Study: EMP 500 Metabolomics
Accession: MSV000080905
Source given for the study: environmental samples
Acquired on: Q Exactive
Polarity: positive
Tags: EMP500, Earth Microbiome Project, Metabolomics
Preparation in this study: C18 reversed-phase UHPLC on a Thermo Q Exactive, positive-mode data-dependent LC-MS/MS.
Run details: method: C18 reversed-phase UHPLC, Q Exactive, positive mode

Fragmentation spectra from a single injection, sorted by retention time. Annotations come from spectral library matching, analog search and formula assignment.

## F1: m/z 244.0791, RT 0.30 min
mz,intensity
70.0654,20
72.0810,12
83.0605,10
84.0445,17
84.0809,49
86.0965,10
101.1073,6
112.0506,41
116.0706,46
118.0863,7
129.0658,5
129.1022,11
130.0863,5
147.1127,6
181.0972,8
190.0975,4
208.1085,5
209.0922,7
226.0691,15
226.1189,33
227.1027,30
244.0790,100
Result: Likely formula C8H15NO6 ([M+Na]+, ion C8H15NNaO6+).
Peak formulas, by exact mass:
- 244.0790 C8H15NNaO6+ (precursor)
- 226.0691 C8H13NNaO5+
- 130.0863 C6H12NO2+
- 118.0863 C5H12NO2+
- 116.0706 C5H10NO2+
- 86.0965 C5H12N+
- 84.0809 C5H10N+
- 84.0445 C4H6NO+
- 72.0810 C4H10N+
- 70.0654 C4H8N+

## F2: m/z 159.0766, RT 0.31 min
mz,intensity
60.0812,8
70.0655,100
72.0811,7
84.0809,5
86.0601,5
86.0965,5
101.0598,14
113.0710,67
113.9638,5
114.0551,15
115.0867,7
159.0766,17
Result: Ion formula C6H11N2O3+; adduct and structure open.
Peak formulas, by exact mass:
- 159.0766 C6H11N2O3+ (precursor)
- 115.0867 C5H11N2O+
- 114.0551 C5H8NO2+
- 113.0710 C5H9N2O+
- 101.0598 C5H9O2+
- 86.0601 C4H8NO+
- 84.0809 C5H10N+
- 72.0811 C4H10N+
- 70.0655 C4H8N+
- 60.0812 C3H10N+

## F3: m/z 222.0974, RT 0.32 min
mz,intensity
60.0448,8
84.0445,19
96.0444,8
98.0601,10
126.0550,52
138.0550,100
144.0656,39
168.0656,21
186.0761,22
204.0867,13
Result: C8H15NO6, seen as [M+H]+. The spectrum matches N-acetylglucosamine, CC(O)=NC1C(O)OC(CO)C(O)C1O (MSI level 2). Ambiguous: N-Acetyl-D-Mannosamine (CC(=O)NC(C=O)C(O)C(O)C(O)CO) fits too. Compound class: Organic oxygen compounds / Organooxygen compounds.
Peak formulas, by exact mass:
- 204.0867 C8H14NO5+
- 186.0761 C8H12NO4+
- 168.0656 C8H10NO3+
- 144.0656 C6H10NO3+
- 138.0550 C7H8NO2+
- 126.0550 C6H8NO2+
- 98.0601 C5H8NO+
- 96.0444 C5H6NO+
- 84.0445 C4H6NO+
- 60.0448 C2H6NO+

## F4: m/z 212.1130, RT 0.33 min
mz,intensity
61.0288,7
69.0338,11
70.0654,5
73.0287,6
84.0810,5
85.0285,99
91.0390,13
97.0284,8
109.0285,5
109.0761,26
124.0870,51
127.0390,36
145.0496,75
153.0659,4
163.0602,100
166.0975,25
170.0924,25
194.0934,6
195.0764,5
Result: Likely formula C7H14O6 ([M+NH4]+, ion C7H18NO6+). Likely class: Organooxygen compounds.
Structure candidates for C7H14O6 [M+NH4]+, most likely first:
- Methyl beta-galactoside, COC1OC(CO)C(O)C(O)C1O (48%)
- 1-(5-hydroxy-4-methoxy-1,3-dioxan-2-yl)ethane-1,2-diol, COC1OC(C(O)CO)OCC1O (11%)
- something else (41%)
Peak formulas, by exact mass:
- 163.0602 C6H11O5+
- 145.0496 C6H9O4+
- 127.0390 C6H7O3+
- 109.0285 C6H5O2+
- 97.0284 C5H5O2+
- 91.0390 C3H7O3+
- 85.0285 C4H5O2+
- 73.0287 C3H5O2+
- 69.0338 C4H5O+
- 61.0288 C2H5O2+

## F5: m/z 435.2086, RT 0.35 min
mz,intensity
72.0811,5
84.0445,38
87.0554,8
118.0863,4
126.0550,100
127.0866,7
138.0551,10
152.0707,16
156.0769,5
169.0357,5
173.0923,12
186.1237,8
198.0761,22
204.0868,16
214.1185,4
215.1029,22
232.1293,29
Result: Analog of Aspartylglycosamine (CC(=O)NC1C(NC(=O)CC(N)C(=O)O)OC(CO)C(O)C1O); mass difference +99.0684, +C5H9NO. 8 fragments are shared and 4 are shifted. Likely C17H30N4O9, observed as [M+H]+. Treat the relationship as a lead only.
Peak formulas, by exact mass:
- 232.1293 C9H18N3O4+
- 215.1029 C9H15N2O4+
- 204.0868 C8H14NO5+
- 186.1237 C8H16N3O2+
- 173.0923 C7H13N2O3+
- 138.0551 C7H8NO2+
- 126.0550 C6H8NO2+
- 87.0554 C3H7N2O+
- 84.0445 C4H6NO+

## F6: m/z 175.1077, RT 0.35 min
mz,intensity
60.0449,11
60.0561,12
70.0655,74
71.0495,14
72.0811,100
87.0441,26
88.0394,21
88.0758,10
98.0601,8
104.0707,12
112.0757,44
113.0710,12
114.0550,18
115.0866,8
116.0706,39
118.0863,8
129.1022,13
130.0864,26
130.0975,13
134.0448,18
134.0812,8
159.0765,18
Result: Likely formula C7H14N2O3 ([M+H]+, ion C7H15N2O3+). Likely class: Carboxylic acids and derivatives.
Structure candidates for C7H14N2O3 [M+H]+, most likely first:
- N-Alpha-Acetyl-Ornithine, CC(=O)NC(CCCN)C(=O)O (14%)
- something else (86%)
Peak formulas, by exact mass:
- 159.0765 C6H11N2O3+
- 134.0812 C5H12NO3+
- 130.0864 C6H12NO2+
- 129.1022 C6H13N2O+
- 118.0863 C5H12NO2+
- 116.0706 C5H10NO2+
- 115.0866 C5H11N2O+
- 114.0550 C5H8NO2+
- 113.0710 C5H9N2O+
- 112.0757 C6H10NO+
- 104.0707 C4H10NO2+
- 98.0601 C5H8NO+
- 88.0758 C4H10NO+
- 88.0394 C3H6NO2+
- 87.0441 C4H7O2+
- 72.0811 C4H10N+
- 71.0495 C4H7O+
- 70.0655 C4H8N+
- 60.0449 C2H6NO+

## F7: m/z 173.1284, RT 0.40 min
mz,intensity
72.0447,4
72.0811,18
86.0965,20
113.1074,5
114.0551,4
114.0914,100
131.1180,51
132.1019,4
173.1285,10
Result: [M+H]+ of N-(4-acetamidobutyl)acetamide (C8H16N2O2); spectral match. CC(=O)NCCCCNC(C)=O. Compound class: Organic acids and derivatives / Carboxylic acids and derivatives.
Peak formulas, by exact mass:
- 173.1285 C8H17N2O2+ (precursor)
- 132.1019 C6H14NO2+
- 131.1180 C6H15N2O+
- 114.0914 C6H12NO+
- 114.0551 C5H8NO2+
- 113.1074 C6H13N2+
- 86.0965 C5H12N+
- 72.0811 C4H10N+
- 72.0447 C3H6NO+

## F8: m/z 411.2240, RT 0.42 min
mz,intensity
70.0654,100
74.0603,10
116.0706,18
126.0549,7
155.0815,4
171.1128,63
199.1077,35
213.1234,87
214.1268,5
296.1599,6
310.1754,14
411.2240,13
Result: Likely formula C19H30N4O6 ([M+H]+, ion C19H31N4O6+). Likely class: Polypeptides.
Structure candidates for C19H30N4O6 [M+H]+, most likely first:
- CC(O)C(N)C(=O)N1CCCC1C(=O)N1CCCC1C(=O)N1CCCC1C(=O)O (in silico) (22%)
- something else (78%)
Peak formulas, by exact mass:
- 411.2240 C19H31N4O6+ (precursor)
- 310.1754 C15H24N3O4+
- 296.1599 C14H22N3O4+
- 213.1234 C10H17N2O3+
- 199.1077 C9H15N2O3+
- 171.1128 C8H15N2O2+
- 155.0815 C7H11N2O2+
- 126.0549 C6H8NO2+
- 116.0706 C5H10NO2+
- 74.0603 C3H8NO+
- 70.0654 C4H8N+

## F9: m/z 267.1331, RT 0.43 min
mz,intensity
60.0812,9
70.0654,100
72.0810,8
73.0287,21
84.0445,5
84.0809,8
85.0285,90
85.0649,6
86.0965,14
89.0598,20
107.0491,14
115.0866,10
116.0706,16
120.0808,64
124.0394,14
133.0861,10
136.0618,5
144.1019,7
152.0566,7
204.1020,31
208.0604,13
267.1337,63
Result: Best ion formula, uncertain: C13H19N2O4+. Likely class: Carboxylic acids and derivatives.
Peak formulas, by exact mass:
- 267.1337 C13H19N2O4+ (precursor)
- 208.0604 C10H10NO4+
- 204.1020 C12H14NO2+
- 144.1019 C7H14NO2+
- 133.0861 C6H13O3+
- 124.0394 C6H6NO2+
- 120.0808 C8H10N+
- 116.0706 C5H10NO2+
- 115.0866 C5H11N2O+
- 107.0491 C7H7O+
- 89.0598 C4H9O2+
- 86.0965 C5H12N+
- 85.0649 C5H9O+
- 85.0285 C4H5O2+
- 84.0809 C5H10N+
- 84.0445 C4H6NO+
- 73.0287 C3H5O2+
- 72.0810 C4H10N+
- 70.0654 C4H8N+
- 60.0812 C3H10N+

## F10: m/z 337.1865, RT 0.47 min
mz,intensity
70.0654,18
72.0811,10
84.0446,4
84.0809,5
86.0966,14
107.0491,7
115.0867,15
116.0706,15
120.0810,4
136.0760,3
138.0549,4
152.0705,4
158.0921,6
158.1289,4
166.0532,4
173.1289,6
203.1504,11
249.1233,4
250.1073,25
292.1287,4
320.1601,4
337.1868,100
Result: Likely formula C16H24N4O4 ([M+H]+, ion C16H25N4O4+). Likely class: Carboxylic acids and derivatives.
Peak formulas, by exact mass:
- 337.1868 C16H25N4O4+ (precursor)
- 320.1601 C16H22N3O4+
- 292.1287 C14H18N3O4+
- 250.1073 C13H16NO4+
- 249.1233 C13H17N2O3+
- 203.1504 C8H19N4O2+
- 173.1289 C8H17N2O2+
- 166.0532 C11H6N2+•
- 158.1289 C7H16N3O+
- 158.0921 C6H12N3O2+
- 152.0705 C8H10NO2+
- 138.0549 C7H8NO2+
- 136.0760 C8H10NO+
- 120.0810 C8H10N+
- 116.0706 C5H10NO2+
- 115.0867 C5H11N2O+
- 107.0491 C7H7O+
- 86.0966 C5H12N+
- 84.0809 C5H10N+
- 84.0446 C4H6NO+
- 72.0811 C4H10N+
- 70.0654 C4H8N+

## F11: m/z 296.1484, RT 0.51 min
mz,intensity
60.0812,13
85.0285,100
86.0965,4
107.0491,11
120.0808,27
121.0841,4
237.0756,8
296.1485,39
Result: Ion formula C15H22NO5+; adduct and structure open. Likely class: Fatty Acyls.
Structure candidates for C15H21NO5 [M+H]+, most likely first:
- 4-hydroxyphenylacetoylcarnitine, C[N+](C)(C)CC(CC(=O)[O-])OC(=O)Cc1ccc(O)cc1 (28%)
- C[N+](C)(C)CC(CC(=O)[O-])OC(=O)Cc1cccc(O)c1 (in silico) (3%)
- something else (69%)
Peak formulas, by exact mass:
- 296.1485 C15H22NO5+ (precursor)
- 237.0756 C12H13O5+
- 120.0808 C8H10N+
- 107.0491 C7H7O+
- 86.0965 C5H12N+
- 85.0285 C4H5O2+
- 60.0812 C3H10N+

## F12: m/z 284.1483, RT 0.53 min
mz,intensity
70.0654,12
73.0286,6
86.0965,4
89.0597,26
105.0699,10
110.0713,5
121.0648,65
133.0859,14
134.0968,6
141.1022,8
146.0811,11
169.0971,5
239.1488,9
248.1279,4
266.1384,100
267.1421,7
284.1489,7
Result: Likely formula C14H21NO5 ([M+H]+, ion C14H22NO5+).
Peak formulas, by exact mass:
- 284.1489 C14H22NO5+ (precursor)
- 266.1384 C14H20NO4+
- 248.1279 C14H18NO3+
- 146.0811 C6H12NO3+
- 134.0968 C9H12N+
- 133.0859 C6H13O3+
- 121.0648 C8H9O+
- 105.0699 C8H9+
- 89.0597 C4H9O2+
- 86.0965 C5H12N+
- 73.0286 C3H5O2+
- 70.0654 C4H8N+

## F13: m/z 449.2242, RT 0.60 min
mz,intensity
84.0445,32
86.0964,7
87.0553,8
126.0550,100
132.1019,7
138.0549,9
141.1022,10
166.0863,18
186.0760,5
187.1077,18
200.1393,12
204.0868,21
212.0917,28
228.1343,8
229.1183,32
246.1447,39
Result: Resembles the [M+H]+ spectrum of Aspartylglycosamine (CC(=O)NC1C(NC(=O)CC(N)C(=O)O)OC(CO)C(O)C1O, m/z 336.1401); the precursor differs by +C6H11NO. (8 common, 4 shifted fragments) That gives C18H32N4O9 ([M+H]+). The link is tentative.
Peak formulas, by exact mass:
- 246.1447 C10H20N3O4+
- 229.1183 C10H17N2O4+
- 204.0868 C8H14NO5+
- 200.1393 C9H18N3O2+
- 187.1077 C8H15N2O3+
- 186.0760 C8H12NO4+
- 138.0549 C7H8NO2+
- 126.0550 C6H8NO2+
- 87.0553 C3H7N2O+
- 84.0445 C4H6NO+

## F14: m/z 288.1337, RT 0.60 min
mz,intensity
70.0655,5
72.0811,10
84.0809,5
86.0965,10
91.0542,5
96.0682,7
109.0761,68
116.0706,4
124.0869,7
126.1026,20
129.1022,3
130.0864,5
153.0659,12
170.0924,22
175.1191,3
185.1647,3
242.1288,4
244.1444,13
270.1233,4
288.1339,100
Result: Ion formula C15H18N3O3+; adduct and structure open. Likely class: Carboxylic acids and derivatives.
Peak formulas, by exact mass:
- 288.1339 C15H18N3O3+ (precursor)
- 270.1233 C15H16N3O2+
- 244.1444 C14H18N3O+
- 242.1288 C14H16N3O+
- 170.0924 C7H12N3O2+
- 153.0659 C7H9N2O2+
- 130.0864 C6H12NO2+
- 129.1022 C6H13N2O+
- 126.1026 C6H12N3+
- 124.0869 C6H10N3+
- 116.0706 C5H10NO2+
- 109.0761 C6H9N2+
- 91.0542 C7H7+
- 86.0965 C5H12N+
- 84.0809 C5H10N+
- 72.0811 C4H10N+
- 70.0655 C4H8N+

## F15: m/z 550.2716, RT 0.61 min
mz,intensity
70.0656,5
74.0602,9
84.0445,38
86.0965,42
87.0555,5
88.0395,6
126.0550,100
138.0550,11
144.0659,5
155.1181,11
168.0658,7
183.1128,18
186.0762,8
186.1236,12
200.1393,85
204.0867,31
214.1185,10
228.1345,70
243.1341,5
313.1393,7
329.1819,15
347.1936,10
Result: Likely formula C22H39N5O11 ([M+H]+, ion C22H40N5O11+).
Structure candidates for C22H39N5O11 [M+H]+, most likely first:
- CCC(C)C(NC(=O)C(N)CC(=O)NC1OC(CO)C(O)C(O)C1NC(C)=O)C(=O)NC(C(=O)O)C(C)O (in silico) (8%)
- CCC(C)C(NC(=O)C(N)CC(N)=O)C(=O)NC(C(=O)O)C(C)OC1OC(CO)C(O)C(O)C1NC(C)=O (in silico) (3%)
- something else (89%)
Peak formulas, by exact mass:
- 347.1936 C14H27N4O6+
- 313.1393 C14H21N2O6+
- 243.1341 C11H19N2O4+
- 228.1345 C10H18N3O3+
- 214.1185 C9H16N3O3+
- 200.1393 C9H18N3O2+
- 186.1236 C8H16N3O2+
- 186.0762 C8H12NO4+
- 183.1128 C9H15N2O2+
- 168.0658 C8H10NO3+
- 155.1181 C8H15N2O+
- 144.0659 C6H10NO3+
- 138.0550 C7H8NO2+
- 126.0550 C6H8NO2+
- 88.0395 C3H6NO2+
- 87.0555 C3H7N2O+
- 86.0965 C5H12N+
- 84.0445 C4H6NO+
- 74.0602 C3H8NO+
- 70.0656 C4H8N+

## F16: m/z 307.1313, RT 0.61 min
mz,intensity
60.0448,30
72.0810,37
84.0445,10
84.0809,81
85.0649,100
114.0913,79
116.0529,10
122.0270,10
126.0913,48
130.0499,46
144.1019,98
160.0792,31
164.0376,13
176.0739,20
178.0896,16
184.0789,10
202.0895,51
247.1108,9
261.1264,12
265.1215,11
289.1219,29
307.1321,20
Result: Likely formula C12H22N2O5S ([M+H]+, ion C12H23N2O5S+). Likely class: Carboxylic acids and derivatives.
Peak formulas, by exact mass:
- 307.1321 C12H23N2O5S+ (precursor)
- 289.1219 C12H21N2O4S+
- 265.1215 C10H21N2O4S+
- 261.1264 C11H21N2O3S+
- 247.1108 C10H19N2O3S+
- 202.0895 C9H16NO2S+
- 184.0789 C9H14NOS+
- 178.0896 C7H16NO2S+
- 176.0739 C7H14NO2S+
- 164.0376 C5H10NO3S+
- 160.0792 C7H14NOS+
- 144.1019 C7H14NO2+
- 130.0499 C5H8NO3+
- 126.0913 C7H12NO+
- 122.0270 C3H8NO2S+
- 116.0529 C5H10NS+
- 114.0913 C6H12NO+
- 85.0649 C5H9O+
- 84.0809 C5H10N+
- 84.0445 C4H6NO+
- 72.0810 C4H10N+
- 60.0448 C2H6NO+

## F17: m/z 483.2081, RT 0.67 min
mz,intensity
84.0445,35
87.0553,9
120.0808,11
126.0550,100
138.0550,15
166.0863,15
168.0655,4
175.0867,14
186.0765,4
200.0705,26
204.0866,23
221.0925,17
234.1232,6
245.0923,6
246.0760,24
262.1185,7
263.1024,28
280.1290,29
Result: Level 3: related to the [M+H]+ ion of Aspartylglycosamine, CC(=O)NC1C(NC(=O)CC(N)C(=O)O)OC(CO)C(O)C1O, with +C9H9NO (+147.0684 Da). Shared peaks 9, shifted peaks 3. So [M+H]+ of C21H30N4O9. The scaffold is a hypothesis.
Peak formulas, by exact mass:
- 280.1290 C13H18N3O4+
- 263.1024 C13H15N2O4+
- 234.1232 C12H16N3O2+
- 221.0925 C11H13N2O3+
- 204.0866 C8H14NO5+
- 186.0765 C8H12NO4+
- 168.0655 C8H10NO3+
- 138.0550 C7H8NO2+
- 126.0550 C6H8NO2+
- 87.0553 C3H7N2O+
- 84.0445 C4H6NO+

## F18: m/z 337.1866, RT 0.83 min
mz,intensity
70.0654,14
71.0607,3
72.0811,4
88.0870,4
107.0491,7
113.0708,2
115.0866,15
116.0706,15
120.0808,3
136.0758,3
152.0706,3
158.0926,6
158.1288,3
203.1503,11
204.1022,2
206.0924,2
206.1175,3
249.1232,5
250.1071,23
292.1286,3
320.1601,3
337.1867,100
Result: Ion formula C16H25N4O4+; adduct and structure open. Likely class: Carboxylic acids and derivatives.
Peak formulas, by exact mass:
- 337.1867 C16H25N4O4+ (precursor)
- 320.1601 C16H22N3O4+
- 292.1286 C14H18N3O4+
- 250.1071 C13H16NO4+
- 249.1232 C13H17N2O3+
- 206.1175 C12H16NO2+
- 206.0924 C10H12N3O2+
- 204.1022 C12H14NO2+
- 203.1503 C8H19N4O2+
- 158.1288 C7H16N3O+
- 158.0926 C6H12N3O2+
- 152.0706 C8H10NO2+
- 136.0758 C8H10NO+
- 120.0808 C8H10N+
- 116.0706 C5H10NO2+
- 115.0866 C5H11N2O+
- 113.0708 C5H9N2O+
- 107.0491 C7H7O+
- 88.0870 C3H10N3+
- 72.0811 C4H10N+
- 71.0607 C3H7N2+
- 70.0654 C4H8N+

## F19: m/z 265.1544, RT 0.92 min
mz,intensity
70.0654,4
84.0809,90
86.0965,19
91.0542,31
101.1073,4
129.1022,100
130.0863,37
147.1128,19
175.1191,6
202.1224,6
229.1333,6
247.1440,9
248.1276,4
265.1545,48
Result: Likely formula C14H20N2O3 ([M+H]+, ion C14H21N2O3+). Likely class: Carboxylic acids and derivatives.
Structure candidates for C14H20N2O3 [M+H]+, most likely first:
- 6-amino-2-[(2-phenylacetyl)amino]hexanoic acid, NCCCCC(NC(=O)Cc1ccccc1)C(=O)O (in silico) (12%)
- something else (88%)
Peak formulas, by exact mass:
- 265.1545 C14H21N2O3+ (precursor)
- 248.1276 C14H18NO3+
- 247.1440 C14H19N2O2+
- 229.1333 C14H17N2O+
- 202.1224 C13H16NO+
- 147.1128 C6H15N2O2+
- 130.0863 C6H12NO2+
- 129.1022 C6H13N2O+
- 101.1073 C5H13N2+
- 91.0542 C7H7+
- 86.0965 C5H12N+
- 84.0809 C5H10N+
- 70.0654 C4H8N+

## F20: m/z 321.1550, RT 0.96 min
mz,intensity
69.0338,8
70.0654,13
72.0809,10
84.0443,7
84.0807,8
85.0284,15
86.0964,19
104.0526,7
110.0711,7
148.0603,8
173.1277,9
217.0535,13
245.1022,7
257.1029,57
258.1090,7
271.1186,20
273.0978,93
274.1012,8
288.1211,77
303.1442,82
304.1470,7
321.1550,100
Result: Likely formula C15H20N4O4 ([M+H]+, ion C15H21N4O4+).
Peak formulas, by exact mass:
- 321.1550 C15H21N4O4+ (precursor)
- 303.1442 C15H19N4O3+
- 288.1211 C14H16N4O3+•
- 273.0978 C13H13N4O3+
- 271.1186 C14H15N4O2+
- 257.1029 C13H13N4O2+
- 245.1022 C12H13N4O2+
- 173.1277 C8H17N2O2+
- 148.0603 C5H10NO4+
- 110.0711 C5H8N3+
- 86.0964 C5H12N+
- 85.0284 C4H5O2+
- 84.0807 C5H10N+
- 84.0443 C4H6NO+
- 72.0809 C4H10N+
- 70.0654 C4H8N+
- 69.0338 C4H5O+

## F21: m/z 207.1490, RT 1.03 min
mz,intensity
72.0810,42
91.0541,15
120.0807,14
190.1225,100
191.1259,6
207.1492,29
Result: Likely formula C12H18N2O ([M+H]+, ion C12H19N2O+). Likely class: Benzene and substituted derivatives.
Structure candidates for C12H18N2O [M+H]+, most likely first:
- N-(4-aminobutyl)-2-phenylacetamide, NCCCCNC(=O)Cc1ccccc1 (in silico) (22%)
- something else (78%)
Peak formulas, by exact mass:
- 207.1492 C12H19N2O+ (precursor)
- 190.1225 C12H16NO+
- 120.0807 C8H10N+
- 91.0541 C7H7+
- 72.0810 C4H10N+

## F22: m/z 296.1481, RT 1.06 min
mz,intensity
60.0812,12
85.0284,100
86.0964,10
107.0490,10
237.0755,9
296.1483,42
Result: Ion formula C15H22NO5+; adduct and structure open. Likely class: Fatty Acyls.
Structure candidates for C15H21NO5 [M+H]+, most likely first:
- 4-hydroxyphenylacetoylcarnitine, C[N+](C)(C)CC(CC(=O)[O-])OC(=O)Cc1ccc(O)cc1 (28%)
- C[N+](C)(C)CC(CC(=O)[O-])OC(=O)Cc1cccc(O)c1 (in silico) (3%)
- something else (69%)
Peak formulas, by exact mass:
- 296.1483 C15H22NO5+ (precursor)
- 237.0755 C12H13O5+
- 107.0490 C7H7O+
- 86.0964 C5H12N+
- 85.0284 C4H5O2+
- 60.0812 C3H10N+

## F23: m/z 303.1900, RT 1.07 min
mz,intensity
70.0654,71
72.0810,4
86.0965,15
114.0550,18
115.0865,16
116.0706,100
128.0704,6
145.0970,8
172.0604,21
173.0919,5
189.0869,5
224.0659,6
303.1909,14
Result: Best ion formula, uncertain: C14H27N2O5+. Likely class: Carboxylic acids and derivatives.
Structure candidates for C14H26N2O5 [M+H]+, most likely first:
- 9-[[(1S)-4-amino-1-carboxybutyl]amino]-9-oxononanoic acid, NCCCC(NC(=O)CCCCCCCC(=O)O)C(=O)O (40%)
- something else (60%)
Peak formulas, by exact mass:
- 303.1909 C14H27N2O5+ (precursor)
- 189.0869 C7H13N2O4+
- 173.0919 C7H13N2O3+
- 172.0604 C7H10NO4+
- 145.0970 C6H13N2O2+
- 128.0704 C6H10NO2+
- 116.0706 C5H10NO2+
- 115.0865 C5H11N2O+
- 114.0550 C5H8NO2+
- 86.0965 C5H12N+
- 72.0810 C4H10N+
- 70.0654 C4H8N+

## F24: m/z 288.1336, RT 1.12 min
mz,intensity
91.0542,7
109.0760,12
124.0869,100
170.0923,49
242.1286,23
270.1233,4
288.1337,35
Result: Ion formula C15H18N3O3+; adduct and structure open. Likely class: Carboxylic acids and derivatives.
Peak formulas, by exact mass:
- 288.1337 C15H18N3O3+ (precursor)
- 270.1233 C15H16N3O2+
- 242.1286 C14H16N3O+
- 170.0923 C7H12N3O2+
- 124.0869 C6H10N3+
- 109.0760 C6H9N2+
- 91.0542 C7H7+

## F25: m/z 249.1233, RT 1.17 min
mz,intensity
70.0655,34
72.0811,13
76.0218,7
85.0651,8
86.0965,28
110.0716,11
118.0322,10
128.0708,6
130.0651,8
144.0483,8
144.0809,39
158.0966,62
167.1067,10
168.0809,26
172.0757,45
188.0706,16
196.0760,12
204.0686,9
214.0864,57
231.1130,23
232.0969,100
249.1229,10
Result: Ion formula C13H17N2O3+; adduct and structure open.
Structure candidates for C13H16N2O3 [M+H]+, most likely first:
- 2-amino-3-[2-(2-hydroxyethyl)-1H-indol-3-yl]propanoic acid, NC(Cc1c(CCO)[nH]c2ccccc12)C(=O)O (20%)
- something else (80%)
Peak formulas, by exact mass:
- 249.1229 C13H17N2O3+ (precursor)
- 232.0969 C13H14NO3+
- 231.1130 C13H15N2O2+
- 214.0864 C13H12NO2+
- 196.0760 C13H10NO+
- 188.0706 C11H10NO2+
- 172.0757 C11H10NO+
- 168.0809 C12H10N+
- 167.1067 C10H15O2+
- 158.0966 C11H12N+
- 144.0809 C10H10N+
- 130.0651 C9H8N+
- 128.0708 C6H10NO2+
- 86.0965 C5H12N+
- 85.0651 C5H9O+
- 72.0811 C4H10N+
- 70.0655 C4H8N+
